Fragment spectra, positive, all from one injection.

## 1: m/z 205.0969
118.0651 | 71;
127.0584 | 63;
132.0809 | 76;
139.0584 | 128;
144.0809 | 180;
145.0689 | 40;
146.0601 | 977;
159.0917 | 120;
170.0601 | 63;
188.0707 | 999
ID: Tryptophan, C11H12N2O2, [M+H]+, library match (level 2). SMILES NC(Cc1c[nH]c2ccccc12)C(=O)O The isomer O=C(O)CNCc1c[nH]c2ccccc12 fits about as well. (Organoheterocyclic compounds > Indoles and derivatives). Elutes at 868 s.
Annotated peaks: 118.0651 C8H8N+ (loss of C3H5NO2) | 132.0809 C9H10N+ (loss of C2H3NO2) | 144.0809 C10H10N+ (loss of CH3NO2) | 146.0601 C9H8NO+ (loss of C2H5NO) | 159.0917 C10H11N2+ (loss of CH2O2) | 170.0601 C11H8NO+ (loss of H2O + NH3) | 188.0707 C11H10NO2+ (loss of NH3)

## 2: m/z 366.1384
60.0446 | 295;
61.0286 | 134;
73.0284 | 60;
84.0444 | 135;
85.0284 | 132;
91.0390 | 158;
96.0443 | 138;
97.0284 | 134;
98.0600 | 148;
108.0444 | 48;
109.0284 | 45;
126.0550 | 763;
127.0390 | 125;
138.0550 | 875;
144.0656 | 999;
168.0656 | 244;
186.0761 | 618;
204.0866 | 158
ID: Ion formula C14H24NO10+; adduct and structure open. Likely class: Organooxygen compounds. (p = 1.00). Elutes at 870 s.
Annotated peaks: 60.0446 C2H6NO+ | 61.0286 C2H5O2+ | 73.0284 C3H5O2+ | 84.0444 C4H6NO+ | 85.0284 C4H5O2+ | 91.0390 C3H7O3+ | 96.0443 C5H6NO+ | 97.0284 C5H5O2+ | 98.0600 C5H8NO+ | 108.0444 C6H6NO+ | 109.0284 C6H5O2+ | 126.0550 C6H8NO2+ | 127.0390 C6H7O3+ | 138.0550 C7H8NO2+ | 144.0656 C6H10NO3+ | 168.0656 C8H10NO3+ | 186.0761 C8H12NO4+ | 204.0866 C8H14NO5+

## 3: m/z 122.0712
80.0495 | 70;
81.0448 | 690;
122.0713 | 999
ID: Ion formula C6H8N3+; adduct and structure open. Possibly formed in the source. (p = 1.00). Elutes at 872 s.
Annotated peaks: 80.0495 C5H6N+ (loss of CH2N2) | 81.0448 C4H5N2+ (loss of C2H3N) | 122.0713 C6H8N3+ precursor

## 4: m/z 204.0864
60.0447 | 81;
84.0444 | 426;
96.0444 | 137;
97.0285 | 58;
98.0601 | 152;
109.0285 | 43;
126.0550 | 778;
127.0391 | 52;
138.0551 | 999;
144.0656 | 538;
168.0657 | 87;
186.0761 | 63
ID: Ion formula C8H14NO5+; adduct and structure open. Likely class: Organooxygen compounds. (p = 1.00). Elutes at 873 s.
Annotated peaks: 60.0447 C2H6NO+ | 84.0444 C4H6NO+ | 96.0444 C5H6NO+ | 97.0285 C5H5O2+ | 98.0601 C5H8NO+ | 109.0285 C6H5O2+ (loss of C2H9NO3) | 126.0550 C6H8NO2+ (loss of C2H6O3) | 127.0391 C6H7O3+ (loss of C2H7NO2) | 138.0551 C7H8NO2+ (loss of CH6O3) | 144.0656 C6H10NO3+ (loss of C2H4O2) | 168.0657 C8H10NO3+ (loss of 2 H2O) | 186.0761 C8H12NO4+ (loss of H2O)

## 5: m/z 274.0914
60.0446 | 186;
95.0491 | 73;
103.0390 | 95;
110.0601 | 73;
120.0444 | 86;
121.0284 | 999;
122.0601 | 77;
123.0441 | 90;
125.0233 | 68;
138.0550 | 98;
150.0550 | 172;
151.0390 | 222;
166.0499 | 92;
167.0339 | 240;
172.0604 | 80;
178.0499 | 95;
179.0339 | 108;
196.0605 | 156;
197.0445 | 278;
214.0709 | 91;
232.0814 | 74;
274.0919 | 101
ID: Ion formula C11H16NO7+; adduct and structure open. (p = 1.00). Elutes at 873 s.
Annotated peaks: 60.0446 C2H6NO+ | 95.0491 C6H7O+ | 103.0390 C4H7O3+ | 110.0601 C6H8NO+ | 120.0444 C7H6NO+ | 121.0284 C7H5O2+ | 122.0601 C7H8NO+ | 123.0441 C7H7O2+ | 125.0233 C6H5O3+ | 138.0550 C7H8NO2+ | 150.0550 C8H8NO2+ | 151.0390 C8H7O3+ | 166.0499 C8H8NO3+ | 167.0339 C8H7O4+ | 172.0604 C7H10NO4+ | 178.0499 C9H8NO3+ (loss of C2H8O4) | 179.0339 C9H7O4+ (loss of C2H9NO3) | 196.0605 C9H10NO4+ (loss of C2H6O3) | 197.0445 C9H9O5+ (loss of C2H7NO2) | 214.0709 C9H12NO5+ (loss of C2H4O2) | 232.0814 C9H14NO6+ (loss of C2H2O) | 274.0919 C11H16NO7+ precursor

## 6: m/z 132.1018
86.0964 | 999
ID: Ion formula C6H14NO2+; adduct and structure open. Likely class: Carboxylic acids and derivatives. (p = 1.00). Elutes at 874 s.
Candidates for C6H13NO2 [M+H]+, with the chance of each: Leucine, CC(C)CC(N)C(=O)O 12% | Isoleucine, CCC(C)C(N)C(=O)O 4% | something else 84%
Annotated peaks: 86.0964 C5H12N+ (loss of CH2O2)

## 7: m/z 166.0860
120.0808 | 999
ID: C9H11NO2, seen as [M+H]+. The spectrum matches Phenylalanine, NC(Cc1ccccc1)C(=O)O (MSI level 2). Elutes at 874 s.
Annotated peaks: 120.0808 C8H10N+ (loss of CH2O2)

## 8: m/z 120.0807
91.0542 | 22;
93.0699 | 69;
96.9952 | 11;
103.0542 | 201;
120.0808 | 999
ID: Ion formula C8H10N+; adduct and structure open. Possibly formed in the source. (p = 1.00). Elutes at 874 s.
Annotated peaks: 91.0542 C7H7+ (loss of CH3N) | 93.0699 C7H9+ (loss of HCN) | 103.0542 C8H7+ (loss of NH3) | 120.0808 C8H10N+ precursor

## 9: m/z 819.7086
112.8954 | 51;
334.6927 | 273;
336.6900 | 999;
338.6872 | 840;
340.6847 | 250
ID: No annotation. Elutes at 882 s.

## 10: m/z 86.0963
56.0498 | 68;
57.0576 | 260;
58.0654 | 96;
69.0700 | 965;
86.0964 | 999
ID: Ion formula C5H12N+; adduct and structure open. (p = 1.00). Elutes at 884 s.
Annotated peaks: 56.0498 C3H6N+ (loss of C2H6) | 58.0654 C3H8N+ (loss of C2H4) | 69.0700 C5H9+ (loss of NH3) | 86.0964 C5H12N+ precursor

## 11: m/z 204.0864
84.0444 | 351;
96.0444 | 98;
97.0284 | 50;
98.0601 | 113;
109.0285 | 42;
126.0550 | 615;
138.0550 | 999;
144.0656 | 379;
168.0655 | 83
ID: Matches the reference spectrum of N-acetylglucosamine. Formula C8H15NO6, ion [M+H-H2O]+, structure CC(=O)NC1C(O)OC(CO)C(O)C1O. Ambiguous: N-Acetyl-D-Mannosamine (CC(O)=NC(C=O)C(O)C(O)C(O)CO) fits too. Compound class: Organooxygen compounds. Elutes at 887 s.
Annotated peaks: 84.0444 C4H6NO+ | 96.0444 C5H6NO+ | 97.0284 C5H5O2+ | 98.0601 C5H8NO+ | 109.0285 C6H5O2+ (loss of C2H9NO3) | 126.0550 C6H8NO2+ (loss of C2H6O3) | 138.0550 C7H8NO2+ (loss of CH6O3) | 144.0656 C6H10NO3+ (loss of C2H4O2) | 168.0655 C8H10NO3+ (loss of 2 H2O)

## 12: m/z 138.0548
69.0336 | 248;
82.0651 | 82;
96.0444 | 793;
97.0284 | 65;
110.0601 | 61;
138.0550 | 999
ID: Ion formula C7H8NO2+; adduct and structure open. Possibly formed in the source. (p = 1.00). Elutes at 887 s.
Annotated peaks: 69.0336 C4H5O+ (loss of C3H3NO) | 82.0651 C5H8N+ (loss of C2O2) | 96.0444 C5H6NO+ (loss of C2H2O) | 97.0284 C5H5O2+ (loss of C2H3N) | 110.0601 C6H8NO+ (loss of CO) | 138.0550 C7H8NO2+ precursor

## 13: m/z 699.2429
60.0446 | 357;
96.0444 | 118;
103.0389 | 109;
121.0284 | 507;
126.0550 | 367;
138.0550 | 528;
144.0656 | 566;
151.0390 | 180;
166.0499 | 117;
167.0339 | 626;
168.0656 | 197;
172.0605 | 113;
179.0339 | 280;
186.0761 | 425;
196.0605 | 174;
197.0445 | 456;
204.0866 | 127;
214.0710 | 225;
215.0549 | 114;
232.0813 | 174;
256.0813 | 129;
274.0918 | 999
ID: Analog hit: 3'-SLN | CC(=O)NC1C(O)OC(CO)C(OC2OC(CO)C(O)C(OC3(C(=O)O)CC(O)C(NC(C)=O)C(C(O)C(O)CO)O3)C2O)C1O | [M+H-H2O]+ | delta +42.0106 | +C2H2O. 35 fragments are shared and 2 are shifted. That gives C27H43N2O19+. The scaffold is a hypothesis. Elutes at 892 s.
Annotated peaks: 96.0444 C5H6NO+ | 103.0389 C4H7O3+ | 121.0284 C7H5O2+ | 126.0550 C6H8NO2+ | 138.0550 C7H8NO2+ | 144.0656 C6H10NO3+ | 151.0390 C8H7O3+ | 166.0499 C8H8NO3+ | 167.0339 C8H7O4+ | 168.0656 C8H10NO3+ | 172.0605 C7H10NO4+ | 179.0339 C9H7O4+ | 186.0761 C8H12NO4+ | 196.0605 C9H10NO4+ | 197.0445 C9H9O5+ | 204.0866 C8H14NO5+ | 214.0710 C9H12NO5+ | 215.0549 C9H11O6+ | 232.0813 C9H14NO6+ | 256.0813 C11H14NO6+ | 274.0918 C11H16NO7+

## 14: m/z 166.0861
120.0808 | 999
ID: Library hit: Phenylalanine; C9H11NO2; [M+H]+; NC(Cc1ccccc1)C(=O)O. Class: Carboxylic acids and derivatives. Elutes at 892 s.
Annotated peaks: 120.0808 C8H10N+ (loss of CH2O2)

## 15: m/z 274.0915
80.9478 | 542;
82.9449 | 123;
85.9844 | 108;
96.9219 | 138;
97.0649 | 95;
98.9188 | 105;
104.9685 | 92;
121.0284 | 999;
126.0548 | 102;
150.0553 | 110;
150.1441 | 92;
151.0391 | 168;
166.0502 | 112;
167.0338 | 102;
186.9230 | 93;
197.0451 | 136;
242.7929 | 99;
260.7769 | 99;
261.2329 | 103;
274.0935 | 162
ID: Ion formula C11H16NO7+; adduct and structure open. Likely class: Carboxylic acids and derivatives. (p = 0.96). Elutes at 894 s.
Candidates for C11H17NO8 [M+H-H2O]+, with the chance of each: 5-N-Acetyl-2-deoxy-2,3-didehydro-neuraminic acid, CC(=O)NC1C(O)C=C(C(=O)O)OC1C(O)C(O)CO 30% | something else 70%
Annotated peaks: 97.0649 C6H9O+ | 121.0284 C7H5O2+ | 126.0548 C6H8NO2+ | 150.0553 C8H8NO2+ | 151.0391 C8H7O3+ | 166.0502 C8H8NO3+ | 167.0338 C8H7O4+ | 197.0451 C9H9O5+ (loss of C2H7NO2) | 274.0935 C11H16NO7+ precursor

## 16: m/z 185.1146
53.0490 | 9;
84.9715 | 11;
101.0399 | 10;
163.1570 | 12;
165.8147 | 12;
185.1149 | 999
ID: Unknown. Elutes at 902 s.

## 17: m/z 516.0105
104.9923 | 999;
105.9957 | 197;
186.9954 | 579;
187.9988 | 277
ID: Unassigned. Elutes at 923 s.

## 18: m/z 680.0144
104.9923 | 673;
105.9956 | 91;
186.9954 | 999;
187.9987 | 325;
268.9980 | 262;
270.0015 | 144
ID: Unknown. Elutes at 932 s.

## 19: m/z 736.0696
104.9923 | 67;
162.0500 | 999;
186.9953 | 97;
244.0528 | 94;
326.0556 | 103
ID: Unassigned. Elutes at 935 s.

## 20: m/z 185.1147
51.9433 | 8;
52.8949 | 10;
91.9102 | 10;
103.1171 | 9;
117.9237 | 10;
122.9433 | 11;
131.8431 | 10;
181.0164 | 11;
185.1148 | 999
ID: No annotation. Elutes at 936 s.

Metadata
Sample origin: Mus musculus
Instrument: Thermo Exactive Plus Orbitrap
Sample: material: bone marrow-derived macrophages; genotype: wild type; method: HILIC, positive mode; treatment: medium control (no LPS, complete medium); time: 9 h; chromatography: HILIC; XBridge BEH Amide (150 x 2.1mm, 2.5um)
Study: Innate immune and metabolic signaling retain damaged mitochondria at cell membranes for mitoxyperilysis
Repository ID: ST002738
